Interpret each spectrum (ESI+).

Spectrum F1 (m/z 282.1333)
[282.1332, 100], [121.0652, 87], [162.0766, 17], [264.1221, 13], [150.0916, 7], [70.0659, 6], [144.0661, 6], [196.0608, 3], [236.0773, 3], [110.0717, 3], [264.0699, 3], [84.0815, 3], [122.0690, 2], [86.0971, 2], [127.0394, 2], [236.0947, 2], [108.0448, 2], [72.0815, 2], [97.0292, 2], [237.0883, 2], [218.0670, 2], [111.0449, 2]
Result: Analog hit: a known compound | O=C(O)C(O)C(O)C(O)C(O)CNCCc1ccc(O)cc1 | [M+H]+ | delta -34.0055 | -H2O2. Ion C14H20NO5+, neutral C14H19NO5. The formula is firmer than the structure. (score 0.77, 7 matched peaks). It comes off at 5.0 min.

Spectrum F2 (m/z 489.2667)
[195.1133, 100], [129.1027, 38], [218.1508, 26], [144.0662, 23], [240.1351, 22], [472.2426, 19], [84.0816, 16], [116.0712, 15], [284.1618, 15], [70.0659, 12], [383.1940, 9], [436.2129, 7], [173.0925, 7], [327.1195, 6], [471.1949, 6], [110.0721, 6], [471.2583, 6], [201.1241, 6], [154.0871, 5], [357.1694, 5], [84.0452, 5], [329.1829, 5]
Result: C20H37N6O8+; most likely C20H36N6O8 as [M+H]+. No structure assigned. Likely class: Carboxylic acids and derivatives. (p = 0.96). It comes off at 5.0 min.

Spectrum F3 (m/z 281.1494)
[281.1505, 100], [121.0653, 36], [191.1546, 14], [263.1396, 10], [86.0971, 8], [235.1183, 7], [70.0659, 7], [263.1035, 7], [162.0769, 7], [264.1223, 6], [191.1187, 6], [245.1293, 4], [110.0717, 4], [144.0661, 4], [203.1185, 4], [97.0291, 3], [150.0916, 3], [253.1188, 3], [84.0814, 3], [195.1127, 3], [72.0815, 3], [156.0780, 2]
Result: Composition C14H21N2O4+; not identified further. Another ion of the same compound would help confirm this. (p = 0.95). It comes off at 5.0 min.

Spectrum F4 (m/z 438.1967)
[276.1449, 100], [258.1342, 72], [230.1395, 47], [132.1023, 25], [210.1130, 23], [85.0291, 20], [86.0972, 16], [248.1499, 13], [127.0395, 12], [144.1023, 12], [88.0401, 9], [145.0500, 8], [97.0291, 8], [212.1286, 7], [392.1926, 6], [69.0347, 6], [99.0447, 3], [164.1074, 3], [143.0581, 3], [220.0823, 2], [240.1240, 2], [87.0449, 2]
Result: Composition C18H32NO11+; not identified further. (p = 0.92). It comes off at 5.0 min.

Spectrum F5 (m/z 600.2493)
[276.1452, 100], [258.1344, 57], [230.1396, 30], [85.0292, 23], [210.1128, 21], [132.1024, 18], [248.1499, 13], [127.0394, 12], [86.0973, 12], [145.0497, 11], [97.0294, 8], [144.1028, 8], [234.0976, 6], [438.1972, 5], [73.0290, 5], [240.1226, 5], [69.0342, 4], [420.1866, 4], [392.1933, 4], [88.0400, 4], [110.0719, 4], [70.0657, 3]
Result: Composition C24H42NO16+; not identified further. (p = 0.99). It comes off at 5.0 min.

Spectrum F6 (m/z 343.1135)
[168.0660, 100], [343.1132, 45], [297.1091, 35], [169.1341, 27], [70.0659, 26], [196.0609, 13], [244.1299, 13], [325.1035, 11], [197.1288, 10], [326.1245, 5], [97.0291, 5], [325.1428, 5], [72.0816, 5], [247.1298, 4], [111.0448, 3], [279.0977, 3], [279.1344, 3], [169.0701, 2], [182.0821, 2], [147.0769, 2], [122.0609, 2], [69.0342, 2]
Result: Main product ions: 297.1091 C13H17N2O6+, 196.0609 C9H10NO4+, 168.0660 C8H10NO3+, 70.0659 C4H8N+. C14H19N2O8+; most likely C14H18N2O8 as [M+H]+. No structure assigned. Likely class: Carboxylic acids and derivatives. (p = 0.95). It comes off at 5.0 min.

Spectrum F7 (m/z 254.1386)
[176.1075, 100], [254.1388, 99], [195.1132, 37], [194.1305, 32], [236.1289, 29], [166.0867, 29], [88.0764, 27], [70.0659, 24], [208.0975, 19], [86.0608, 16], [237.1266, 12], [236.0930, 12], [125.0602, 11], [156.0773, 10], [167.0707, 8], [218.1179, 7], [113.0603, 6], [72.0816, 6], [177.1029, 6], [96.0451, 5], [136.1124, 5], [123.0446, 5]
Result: Main product ions: 236.1289 C13H18NO3+, 208.0975 C11H14NO3+, 176.1075 C11H14NO+, 166.0867 C9H12NO2+, 88.0764 C4H10NO+, 70.0659 C4H8N+. Composition C13H20NO4+; not identified further. (p = 0.97). It comes off at 5.0 min.

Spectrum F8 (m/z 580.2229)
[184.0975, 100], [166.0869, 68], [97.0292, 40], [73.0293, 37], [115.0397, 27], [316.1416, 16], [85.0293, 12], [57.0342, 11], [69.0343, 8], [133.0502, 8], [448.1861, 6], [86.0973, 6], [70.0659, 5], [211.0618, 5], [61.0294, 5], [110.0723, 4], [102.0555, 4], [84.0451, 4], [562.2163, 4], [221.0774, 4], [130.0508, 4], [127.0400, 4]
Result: Ion formula probably C24H38NO15+. (p = 0.51). It comes off at 5.0 min.

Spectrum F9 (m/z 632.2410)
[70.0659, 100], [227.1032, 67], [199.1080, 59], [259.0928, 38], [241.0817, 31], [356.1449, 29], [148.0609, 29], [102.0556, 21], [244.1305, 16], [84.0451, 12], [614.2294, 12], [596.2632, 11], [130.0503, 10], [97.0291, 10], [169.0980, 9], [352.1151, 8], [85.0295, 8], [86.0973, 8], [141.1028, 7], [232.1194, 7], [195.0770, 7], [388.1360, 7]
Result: Formula only (level 4): C29H35ClFN7O6, [M+H]+. It comes off at 5.0 min.

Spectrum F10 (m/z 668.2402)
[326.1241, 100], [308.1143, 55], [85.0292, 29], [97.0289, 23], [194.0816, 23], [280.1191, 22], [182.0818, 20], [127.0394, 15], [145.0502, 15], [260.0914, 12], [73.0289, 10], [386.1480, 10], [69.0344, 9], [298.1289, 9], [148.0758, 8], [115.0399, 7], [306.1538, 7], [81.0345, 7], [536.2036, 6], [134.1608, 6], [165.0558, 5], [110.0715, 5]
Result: Peaks explained: 326.1241 C15H20NO7+, 308.1143 C15H18NO6+, 97.0289 C5H5O2+, 85.0292 C4H5O2+. C27H42NO18+; most likely C27H41NO18 as [M+H]+. No structure assigned. (p = 0.96). It comes off at 5.0 min.

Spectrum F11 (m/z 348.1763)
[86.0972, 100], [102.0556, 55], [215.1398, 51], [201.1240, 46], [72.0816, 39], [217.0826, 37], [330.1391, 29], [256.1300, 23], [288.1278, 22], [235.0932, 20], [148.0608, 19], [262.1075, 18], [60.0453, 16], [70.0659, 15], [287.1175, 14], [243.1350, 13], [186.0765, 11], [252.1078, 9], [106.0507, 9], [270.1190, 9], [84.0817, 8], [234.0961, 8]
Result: C14H26N3O7+; most likely C14H25N3O7 as [M+H]+. No structure assigned. (p = 0.99). It comes off at 5.0 min.
Candidates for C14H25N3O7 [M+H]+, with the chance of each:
Leu-Glu-Ser, CC(C)CC(N)C(=O)NC(CCC(=O)O)C(=O)NC(CO)C(=O)O: 8%
Ile-Glu-Ser, CCC(C)C(N)C(=O)NC(CCC(=O)O)C(=O)NC(CO)C(=O)O: 5%
none of these: 87%

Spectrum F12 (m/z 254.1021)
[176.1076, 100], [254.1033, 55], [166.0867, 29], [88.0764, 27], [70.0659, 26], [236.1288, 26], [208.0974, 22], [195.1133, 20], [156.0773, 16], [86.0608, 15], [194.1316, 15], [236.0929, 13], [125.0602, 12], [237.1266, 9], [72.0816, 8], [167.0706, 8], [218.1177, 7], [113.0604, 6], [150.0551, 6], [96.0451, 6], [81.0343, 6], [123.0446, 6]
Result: Composition C12H16NO5+; not identified further. (p = 1.00). It comes off at 5.0 min.

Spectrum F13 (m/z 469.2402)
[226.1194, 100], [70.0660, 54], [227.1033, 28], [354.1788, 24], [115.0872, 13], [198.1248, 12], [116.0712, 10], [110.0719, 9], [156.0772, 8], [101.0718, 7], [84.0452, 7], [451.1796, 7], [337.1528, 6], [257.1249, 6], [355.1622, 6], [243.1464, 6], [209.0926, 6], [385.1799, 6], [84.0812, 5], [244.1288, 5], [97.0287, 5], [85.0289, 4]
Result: C20H33N6O7+; most likely C20H32N6O7 as [M+H]+. No structure assigned. Likely class: Polypeptides. (p = 0.97). It comes off at 5.0 min.
Candidates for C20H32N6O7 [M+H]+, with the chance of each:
NC(=O)CCC(NC(=O)C1CCCN1)C(=O)NC(CCC(N)=O)C(=O)N1CCCC1C(=O)O (in silico): 16%
none of these: 84%

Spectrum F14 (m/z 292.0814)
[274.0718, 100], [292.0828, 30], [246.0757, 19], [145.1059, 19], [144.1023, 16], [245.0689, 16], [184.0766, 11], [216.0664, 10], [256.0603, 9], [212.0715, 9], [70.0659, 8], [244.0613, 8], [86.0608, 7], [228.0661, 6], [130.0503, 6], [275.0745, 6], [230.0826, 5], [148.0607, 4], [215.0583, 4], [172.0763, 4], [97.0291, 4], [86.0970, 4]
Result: Main product ions: 274.0718 C14H12NO5+, 244.0613 C13H10NO4+, 216.0664 C12H10NO3+, 212.0715 C13H10NO2+, 184.0766 C12H10NO+, 70.0659 C4H8N+. C14H14NO6+; most likely C14H13NO6 as [M+H]+. No structure assigned. (p = 0.85). It comes off at 5.0 min.

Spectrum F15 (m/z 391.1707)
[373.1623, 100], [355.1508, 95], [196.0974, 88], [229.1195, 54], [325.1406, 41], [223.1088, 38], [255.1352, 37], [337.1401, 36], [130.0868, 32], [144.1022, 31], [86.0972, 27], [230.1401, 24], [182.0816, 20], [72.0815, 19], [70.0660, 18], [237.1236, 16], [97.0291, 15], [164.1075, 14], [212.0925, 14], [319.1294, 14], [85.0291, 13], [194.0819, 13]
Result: Peaks explained: 373.1623 C16H25N2O8+, 355.1508 C16H23N2O7+, 229.1195 C10H17N2O4+, 196.0974 C10H14NO3+. C16H27N2O9+; most likely C16H26N2O9 as [M+H]+. No structure assigned. (p = 0.84). It comes off at 5.0 min.

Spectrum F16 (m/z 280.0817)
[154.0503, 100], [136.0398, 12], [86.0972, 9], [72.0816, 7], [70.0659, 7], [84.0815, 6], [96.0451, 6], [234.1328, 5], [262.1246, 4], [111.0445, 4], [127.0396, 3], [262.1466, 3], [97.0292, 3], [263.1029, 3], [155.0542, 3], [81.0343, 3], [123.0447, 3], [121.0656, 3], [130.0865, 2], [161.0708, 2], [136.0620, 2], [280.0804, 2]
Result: Fragment formulas: 154.0503 C7H8NO3+, 136.0398 C7H6NO2+. Ion formula probably C13H14NO6+. (p = 0.72). It comes off at 5.0 min.

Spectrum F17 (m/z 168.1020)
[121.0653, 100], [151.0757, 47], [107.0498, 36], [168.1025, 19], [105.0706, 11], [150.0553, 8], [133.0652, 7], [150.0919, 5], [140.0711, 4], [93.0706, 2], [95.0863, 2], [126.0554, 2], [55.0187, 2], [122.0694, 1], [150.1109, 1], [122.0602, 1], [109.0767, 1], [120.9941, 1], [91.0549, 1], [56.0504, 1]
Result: Fragment formulas: 151.0757 C9H11O2+, 121.0653 C8H9O+, 107.0498 C7H7O+. Composition C9H14NO2+; not identified further. (p = 1.00). It comes off at 5.0 min.

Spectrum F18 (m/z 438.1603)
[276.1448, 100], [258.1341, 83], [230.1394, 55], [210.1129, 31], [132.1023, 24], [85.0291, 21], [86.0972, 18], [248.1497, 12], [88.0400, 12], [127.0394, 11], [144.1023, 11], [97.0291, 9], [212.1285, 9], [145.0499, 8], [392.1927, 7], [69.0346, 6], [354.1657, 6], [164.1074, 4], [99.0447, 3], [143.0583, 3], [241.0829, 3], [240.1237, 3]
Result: Ion formula probably C17H28NO12+. (p = 0.72). It comes off at 5.1 min.

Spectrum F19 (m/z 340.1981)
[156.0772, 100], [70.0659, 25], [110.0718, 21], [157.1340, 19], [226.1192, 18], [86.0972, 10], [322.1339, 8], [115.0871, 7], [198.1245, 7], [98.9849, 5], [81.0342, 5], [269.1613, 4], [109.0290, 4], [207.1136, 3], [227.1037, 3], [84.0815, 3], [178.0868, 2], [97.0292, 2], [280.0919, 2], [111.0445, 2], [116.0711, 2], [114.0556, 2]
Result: C15H26N5O4+; most likely C15H25N5O4 as [M+H]+. No structure assigned. (p = 0.98). It comes off at 5.1 min.

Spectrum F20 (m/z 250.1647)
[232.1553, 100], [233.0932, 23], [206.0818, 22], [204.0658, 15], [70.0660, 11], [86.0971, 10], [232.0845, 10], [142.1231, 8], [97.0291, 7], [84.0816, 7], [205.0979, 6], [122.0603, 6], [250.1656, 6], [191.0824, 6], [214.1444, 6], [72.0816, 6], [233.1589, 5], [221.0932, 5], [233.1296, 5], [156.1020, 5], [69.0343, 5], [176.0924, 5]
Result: C11H24NO5+; most likely C11H23NO5 as [M+H]+. No structure assigned. (p = 0.95). It comes off at 5.1 min.

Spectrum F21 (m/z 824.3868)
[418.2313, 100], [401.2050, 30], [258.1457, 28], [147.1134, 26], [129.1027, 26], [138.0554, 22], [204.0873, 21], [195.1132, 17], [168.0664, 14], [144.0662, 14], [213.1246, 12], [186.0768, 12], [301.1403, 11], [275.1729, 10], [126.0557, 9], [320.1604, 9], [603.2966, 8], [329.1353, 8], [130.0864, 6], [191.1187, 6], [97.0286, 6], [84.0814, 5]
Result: C33H58N7O17+; most likely C33H57N7O17 as [M+H]+. No structure assigned. Likely class: Saccharolipids. (p = 0.97). It comes off at 5.1 min.
Candidates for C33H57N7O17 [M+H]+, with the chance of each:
(NAG)(NAM)-AqK, CC(=O)NC1C(OC2C(CO)OC(O)C(NC(C)=O)C2OC(C)C(=O)NC(C)C(=O)NC(CCC(=O)NC(CCCCN)C(=O)O)C(N)=O)OC(CO)C(O)C1O (in silico): 10%
CC(=O)NC1C(O)OC(CO)C(OC2OC(CO)C(O)C(OC(C)C(=O)NC(C)C(=O)NC(CCC(=O)NC(CCCCN)C(=O)O)C(N)=O)C2NC(C)=O)C1O: 6%
none of these: 84%

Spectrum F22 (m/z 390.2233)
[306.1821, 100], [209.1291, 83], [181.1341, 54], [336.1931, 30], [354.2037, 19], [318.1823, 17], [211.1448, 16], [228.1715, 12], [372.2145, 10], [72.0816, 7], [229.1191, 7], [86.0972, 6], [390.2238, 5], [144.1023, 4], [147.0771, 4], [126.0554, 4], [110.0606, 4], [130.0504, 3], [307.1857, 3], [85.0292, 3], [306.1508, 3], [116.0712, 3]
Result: C17H32N3O7+; most likely C17H31N3O7 as [M+H]+. No structure assigned. (p = 0.86). It comes off at 5.1 min.

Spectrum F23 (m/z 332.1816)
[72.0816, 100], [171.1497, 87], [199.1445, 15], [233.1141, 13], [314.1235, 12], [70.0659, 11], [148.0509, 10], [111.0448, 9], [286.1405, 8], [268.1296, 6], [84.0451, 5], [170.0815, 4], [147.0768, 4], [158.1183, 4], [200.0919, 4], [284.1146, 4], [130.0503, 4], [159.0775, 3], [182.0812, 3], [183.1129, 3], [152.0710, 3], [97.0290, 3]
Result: C14H26N3O6+; most likely C14H25N3O6 as [M+H]+. No structure assigned. Likely class: Polypeptides. (p = 0.95). It comes off at 5.1 min.
Candidates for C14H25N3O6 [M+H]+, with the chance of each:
Val-Val-Asp, CC(C)C(N)C(=O)NC(C(=O)NC(CC(=O)O)C(=O)O)C(C)C: 48%
none of these: 52%

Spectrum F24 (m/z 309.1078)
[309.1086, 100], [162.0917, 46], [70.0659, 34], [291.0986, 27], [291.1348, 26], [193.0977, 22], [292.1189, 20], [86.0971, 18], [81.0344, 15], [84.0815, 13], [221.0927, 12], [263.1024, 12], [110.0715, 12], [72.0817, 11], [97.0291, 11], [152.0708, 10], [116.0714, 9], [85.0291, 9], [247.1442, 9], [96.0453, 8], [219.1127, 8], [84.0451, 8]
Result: Ion formula probably C14H17N2O6+. (p = 0.80). It comes off at 5.1 min.

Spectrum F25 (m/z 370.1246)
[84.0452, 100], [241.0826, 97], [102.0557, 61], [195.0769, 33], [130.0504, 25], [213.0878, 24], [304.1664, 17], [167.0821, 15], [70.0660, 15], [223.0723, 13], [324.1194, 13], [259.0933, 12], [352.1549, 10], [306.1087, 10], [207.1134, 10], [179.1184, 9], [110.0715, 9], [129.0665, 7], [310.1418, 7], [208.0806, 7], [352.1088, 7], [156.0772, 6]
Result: Composition C15H20N3O8+; not identified further. (p = 0.97). It comes off at 5.1 min.

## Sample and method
Source given for the study: cereal vinegar sediment (food)
Mass spectrometer: Q Exactive HF-X
Sample metadata: material: cereal vinegar sediment; extract: 80% methanol; method: positive mode, HSS T3, Q Exactive HF-X
Study: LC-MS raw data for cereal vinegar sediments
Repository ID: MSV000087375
